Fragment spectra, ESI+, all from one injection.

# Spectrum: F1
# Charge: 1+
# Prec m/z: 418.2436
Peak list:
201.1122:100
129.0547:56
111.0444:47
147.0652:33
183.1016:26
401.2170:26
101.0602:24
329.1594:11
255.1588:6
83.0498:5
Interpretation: [M+NH4]+ of C20H32O8. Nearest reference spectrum (AA-BD)2 cylic, O=C1CCCCC(=O)OCCCCOC(=O)CCCCC(=O)OCCCCO1; the fit is partial, so an isomer is as likely. Elutes at 9.3 min.

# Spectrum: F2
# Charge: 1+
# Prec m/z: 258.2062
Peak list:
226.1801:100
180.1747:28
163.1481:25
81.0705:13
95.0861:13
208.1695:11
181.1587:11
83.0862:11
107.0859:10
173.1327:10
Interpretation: Fragment formulas: 226.1801 C13H24NO2+, 180.1747 C12H22N+. Ion C14H28NO3+, likely [M+H]+ of C14H27NO3; structure open. Estimated probability 0.99. Elutes at 8.9 min.
Ranked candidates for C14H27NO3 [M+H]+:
COC(=O)CCCCCCCCCCCC(N)=O (in silico): 0.09
14-amino-14-oxotetradecanoic acid, NC(=O)CCCCCCCCCCCCC(=O)O (in silico): 0.03
not listed: 0.88

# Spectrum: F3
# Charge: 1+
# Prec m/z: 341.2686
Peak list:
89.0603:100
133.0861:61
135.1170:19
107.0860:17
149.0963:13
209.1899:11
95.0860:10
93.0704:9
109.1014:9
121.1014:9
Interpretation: Ion C20H37O4+, likely [M+H]+ of C20H36O4; structure open. Estimated probability 0.73. Elutes at 9.6 min.

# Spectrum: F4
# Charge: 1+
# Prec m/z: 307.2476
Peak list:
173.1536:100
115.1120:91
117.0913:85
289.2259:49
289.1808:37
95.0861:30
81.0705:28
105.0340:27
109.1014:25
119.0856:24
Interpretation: Main product ions: 173.1536 C10H21O2+, 115.1120 C7H15O+. Ion C16H35O5+, likely [M+H]+ of C16H34O5; structure open. Estimated probability 0.91. Elutes at 8.9 min.
Ranked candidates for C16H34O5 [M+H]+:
CCCCOCC(C)OCC(C)OCC(C)OCC(C)O: 0.23
2-[2-[2-(2-butoxypropoxy)propoxy]propoxy]propan-1-ol, CCCCOC(C)COC(C)COC(C)COC(C)CO: 0.07
not listed: 0.70

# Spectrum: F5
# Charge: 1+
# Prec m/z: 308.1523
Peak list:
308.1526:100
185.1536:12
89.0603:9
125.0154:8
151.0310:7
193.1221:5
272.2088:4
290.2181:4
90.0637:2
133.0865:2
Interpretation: [M+H]+ of C16H22ClN3O: Tebuconazole, CC(C)(C)C(O)(CCc1ccc(Cl)cc1)Cn1cncn1, or an isomer much like it. Estimated probability 0.91. Elutes at 9.5 min.
Ranked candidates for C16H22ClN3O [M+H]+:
Tebuconazole, CC(C)(C)C(O)(CCc1ccc(Cl)cc1)Cn1cncn1: 0.25
not listed: 0.75

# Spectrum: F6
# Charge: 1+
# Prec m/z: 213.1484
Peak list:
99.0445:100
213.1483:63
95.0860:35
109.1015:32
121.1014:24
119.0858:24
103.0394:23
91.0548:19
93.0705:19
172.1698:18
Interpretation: Main product ions: 109.1015 C8H13+, 99.0445 C5H7O2+, 95.0860 C7H11+. Composition C12H21O3+; not identified further. Estimated probability 1.00. Elutes at 9.0 min.

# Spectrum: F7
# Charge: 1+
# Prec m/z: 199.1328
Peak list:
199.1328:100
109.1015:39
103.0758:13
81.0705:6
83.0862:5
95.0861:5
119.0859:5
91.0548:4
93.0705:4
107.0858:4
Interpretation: Assigned ions: 119.0859 C9H11+, 109.1015 C8H13+, 103.0758 C5H11O2+, 95.0861 C7H11+, 83.0862 C6H11+, 81.0705 C6H9+. Composition C11H19O3+; not identified further. Estimated probability 0.99. Elutes at 8.9 min.

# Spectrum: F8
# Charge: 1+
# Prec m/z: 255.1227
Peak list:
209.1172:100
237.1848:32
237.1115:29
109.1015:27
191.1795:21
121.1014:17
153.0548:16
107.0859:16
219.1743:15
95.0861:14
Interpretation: Fragments: 209.1172 C12H17O3+, 109.1015 C8H13+. Ion C13H19O5+, likely [M+H]+ of C13H18O5; structure open. Estimated probability 0.98. Elutes at 8.9 min.

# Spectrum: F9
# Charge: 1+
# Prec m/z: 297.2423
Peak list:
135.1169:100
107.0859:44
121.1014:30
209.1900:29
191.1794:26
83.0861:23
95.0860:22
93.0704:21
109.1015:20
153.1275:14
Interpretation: Fragments: 135.1169 C10H15+, 121.1014 C9H13+, 107.0859 C8H11+. Composition C18H33O3+; not identified further. Estimated probability 1.00. Elutes at 9.5 min.

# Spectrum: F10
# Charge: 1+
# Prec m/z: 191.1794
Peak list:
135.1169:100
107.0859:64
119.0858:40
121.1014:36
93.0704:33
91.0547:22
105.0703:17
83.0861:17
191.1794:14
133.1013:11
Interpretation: Fragments: 135.1169 C10H15+, 121.1014 C9H13+, 119.0858 C9H11+, 107.0859 C8H11+. Composition C14H23+; not identified further. Possibly formed in the source. Estimated probability 1.00. Elutes at 9.5 min.

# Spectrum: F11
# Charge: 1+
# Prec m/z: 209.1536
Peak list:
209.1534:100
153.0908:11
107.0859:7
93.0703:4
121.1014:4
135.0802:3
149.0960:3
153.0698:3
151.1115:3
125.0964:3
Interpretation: Fragment formulas: 153.0908 C9H13O2+, 107.0859 C8H11+. Composition C13H21O2+; not identified further. Estimated probability 1.00. Elutes at 8.9 min.

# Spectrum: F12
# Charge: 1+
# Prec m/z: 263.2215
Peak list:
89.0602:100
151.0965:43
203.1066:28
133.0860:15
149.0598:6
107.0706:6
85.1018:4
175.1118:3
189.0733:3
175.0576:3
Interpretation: Ion C14H31O4+, likely [M+H]+ of C14H30O4; structure open. Class: Organooxygen compounds. Estimated probability 0.96. Elutes at 9.3 min.
Ranked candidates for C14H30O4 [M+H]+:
2-[2-(2-octoxyethoxy)ethoxy]ethanol, CCCCCCCCOCCOCCOCCO: 0.14
not listed: 0.86

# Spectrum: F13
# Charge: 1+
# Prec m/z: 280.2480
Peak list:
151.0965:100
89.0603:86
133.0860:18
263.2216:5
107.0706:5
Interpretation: Ion C14H34NO4+, likely [M+NH4]+ of C14H30O4; structure open. Class: Organooxygen compounds. Estimated probability 0.99. Elutes at 9.3 min.
Ranked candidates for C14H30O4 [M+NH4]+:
2-[2-(2-octoxyethoxy)ethoxy]ethanol, CCCCCCCCOCCOCCOCCO: 0.43
not listed: 0.57

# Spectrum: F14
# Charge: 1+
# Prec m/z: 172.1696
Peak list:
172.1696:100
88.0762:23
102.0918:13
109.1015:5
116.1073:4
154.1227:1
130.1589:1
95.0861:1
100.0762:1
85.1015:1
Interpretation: Ion C10H22NO+, likely [M+H]+ of C10H21NO; structure open. Estimated probability 0.99. Elutes at 8.7 min.
Ranked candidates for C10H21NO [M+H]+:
Decanamide, CCCCCCCCCC(N)=O: 0.20
not listed: 0.80

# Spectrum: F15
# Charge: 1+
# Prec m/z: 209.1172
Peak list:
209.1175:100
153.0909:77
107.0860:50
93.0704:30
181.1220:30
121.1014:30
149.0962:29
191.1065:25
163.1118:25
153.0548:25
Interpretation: Assigned ions: 181.1220 C11H17O2+, 153.0909 C9H13O2+, 107.0860 C8H11+, 93.0704 C7H9+. Composition C12H17O3+; not identified further. Estimated probability 0.99. Elutes at 8.9 min.

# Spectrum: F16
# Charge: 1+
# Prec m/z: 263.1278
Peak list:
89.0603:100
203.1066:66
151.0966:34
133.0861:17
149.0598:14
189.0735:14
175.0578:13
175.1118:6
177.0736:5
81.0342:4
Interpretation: Composition C15H19O4+; not identified further. Estimated probability 1.00. Elutes at 9.4 min.

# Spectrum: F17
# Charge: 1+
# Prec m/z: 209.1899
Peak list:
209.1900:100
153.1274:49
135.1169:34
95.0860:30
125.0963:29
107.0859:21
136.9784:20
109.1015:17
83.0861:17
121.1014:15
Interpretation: Composition C14H25O+; not identified further. Estimated probability 1.00. Elutes at 9.2 min.

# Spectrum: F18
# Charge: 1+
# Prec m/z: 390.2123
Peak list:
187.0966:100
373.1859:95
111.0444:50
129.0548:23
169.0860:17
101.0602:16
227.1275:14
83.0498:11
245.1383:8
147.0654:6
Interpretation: Composition C18H32NO8+; not identified further. Estimated probability 1.00. Elutes at 8.7 min.

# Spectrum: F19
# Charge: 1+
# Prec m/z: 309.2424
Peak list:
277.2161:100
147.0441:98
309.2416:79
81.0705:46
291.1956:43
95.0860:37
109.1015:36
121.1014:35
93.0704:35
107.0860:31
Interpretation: Fragments: 277.2161 C18H29O2+, 121.1014 C9H13+, 109.1015 C8H13+, 95.0860 C7H11+, 93.0704 C7H9+, 81.0705 C6H9+. Composition C19H33O3+; not identified further. Estimated probability 1.00. Elutes at 9.4 min.

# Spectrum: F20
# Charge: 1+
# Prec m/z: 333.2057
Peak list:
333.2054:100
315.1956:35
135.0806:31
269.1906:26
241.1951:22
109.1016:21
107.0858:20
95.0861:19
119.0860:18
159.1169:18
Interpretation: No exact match. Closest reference: 12,15-dihydroxy-7-methyl-8-oxabicyclo[11.3.0]hexadeca-2,10-dien-9-one, CC1CCCC=CC2CC(O)CC2C(O)C=CC(=O)O1 ([M+H-H2O]+ 263.1642), shifted by +70.0419 (+C4H6O). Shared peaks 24, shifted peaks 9. That gives C20H29O4+. Treat the relationship as a lead only. Elutes at 8.8 min.

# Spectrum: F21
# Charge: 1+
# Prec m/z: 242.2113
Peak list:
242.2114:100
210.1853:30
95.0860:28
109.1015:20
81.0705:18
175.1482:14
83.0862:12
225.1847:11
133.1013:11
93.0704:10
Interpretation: Assigned ions: 210.1853 C13H24NO+, 109.1015 C8H13+, 95.0860 C7H11+, 81.0705 C6H9+. Composition C14H28NO2+; not identified further. Estimated probability 1.00. Elutes at 9.1 min.

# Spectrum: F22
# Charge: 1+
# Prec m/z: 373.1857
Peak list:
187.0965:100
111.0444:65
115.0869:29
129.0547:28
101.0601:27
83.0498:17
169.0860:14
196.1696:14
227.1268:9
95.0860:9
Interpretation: Assigned ions: 187.0965 C9H15O4+, 169.0860 C9H13O3+, 129.0547 C6H9O3+, 111.0444 C6H7O2+, 101.0601 C5H9O2+, 83.0498 C5H7O+. Composition C18H29O8+; not identified further. Estimated probability 0.96. Elutes at 8.8 min.

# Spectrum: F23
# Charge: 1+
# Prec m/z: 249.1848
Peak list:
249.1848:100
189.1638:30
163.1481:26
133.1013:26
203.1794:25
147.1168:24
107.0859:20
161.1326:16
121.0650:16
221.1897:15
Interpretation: Peaks explained: 203.1794 C15H23+, 189.1638 C14H21+, 163.1481 C12H19+, 133.1013 C10H13+. Composition C16H25O2+; not identified further. Estimated probability 1.00. Elutes at 8.6 min.

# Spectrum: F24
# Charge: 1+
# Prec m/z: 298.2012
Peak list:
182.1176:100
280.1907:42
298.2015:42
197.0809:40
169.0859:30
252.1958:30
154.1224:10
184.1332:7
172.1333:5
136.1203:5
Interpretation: Composition C16H28NO4+; not identified further. Estimated probability 0.99. Elutes at 9.5 min.

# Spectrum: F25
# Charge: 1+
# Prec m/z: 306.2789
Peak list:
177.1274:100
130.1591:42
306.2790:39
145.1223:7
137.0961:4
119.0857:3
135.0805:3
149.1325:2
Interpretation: Ion C20H36NO+, likely [M+H]+ of C20H35NO; structure open. Estimated probability 0.78. Elutes at 9.4 min.
Ranked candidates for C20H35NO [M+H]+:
2-tert-butyl-6-[(dibutylamino)methyl]-4-methylphenol, CCCCN(CCCC)Cc1cc(C)cc(C(C)(C)C)c1O: 0.34
2-tert-butyl-4-[(dibutylamino)methyl]-6-methylphenol, CCCCN(CCCC)Cc1cc(C)c(O)c(C(C)(C)C)c1: 0.04
not listed: 0.62

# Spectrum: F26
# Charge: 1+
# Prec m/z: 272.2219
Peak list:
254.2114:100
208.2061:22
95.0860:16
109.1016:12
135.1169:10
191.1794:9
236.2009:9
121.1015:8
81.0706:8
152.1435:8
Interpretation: Ion C15H30NO3+, likely [M+H]+ of C15H29NO3; structure open. Estimated probability 0.98. Elutes at 8.6 min.
Ranked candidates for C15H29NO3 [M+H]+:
15-amino-15-oxopentadecanoic acid, NC(=O)CCCCCCCCCCCCCC(=O)O (in silico): 0.16
not listed: 0.84

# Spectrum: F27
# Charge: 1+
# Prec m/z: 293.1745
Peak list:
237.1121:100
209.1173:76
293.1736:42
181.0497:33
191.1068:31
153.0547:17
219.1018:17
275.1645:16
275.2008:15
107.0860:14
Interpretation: Composition C17H25O4+; not identified further. Estimated probability 1.00. Elutes at 8.9 min.

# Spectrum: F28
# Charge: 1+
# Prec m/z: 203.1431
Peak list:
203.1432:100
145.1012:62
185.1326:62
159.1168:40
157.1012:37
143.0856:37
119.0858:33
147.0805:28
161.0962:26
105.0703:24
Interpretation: Composition C14H19O+; not identified further. Estimated probability 1.00. Elutes at 8.6 min.

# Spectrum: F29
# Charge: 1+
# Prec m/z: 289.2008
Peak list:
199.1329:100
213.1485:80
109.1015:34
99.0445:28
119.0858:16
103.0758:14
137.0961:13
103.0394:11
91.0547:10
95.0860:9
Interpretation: Ion C15H29O5+, likely [M+H]+ of C15H28O5; structure open. Estimated probability 0.94. Elutes at 9.0 min.

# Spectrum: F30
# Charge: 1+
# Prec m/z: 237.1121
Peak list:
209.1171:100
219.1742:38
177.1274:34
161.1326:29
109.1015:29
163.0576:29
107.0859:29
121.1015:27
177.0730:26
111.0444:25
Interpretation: Composition C13H17O4+; not identified further. This ion alone may not settle the call. Estimated probability 0.98. Elutes at 8.9 min.

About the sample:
Source given for the study: environmental samples
Instrument: Q Exactive
Preparation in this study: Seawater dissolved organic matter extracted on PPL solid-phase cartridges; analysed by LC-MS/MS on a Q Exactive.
Setting: coastal survey (SMART)
Material: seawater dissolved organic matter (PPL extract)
Extract: PPL solid phase extraction
Study: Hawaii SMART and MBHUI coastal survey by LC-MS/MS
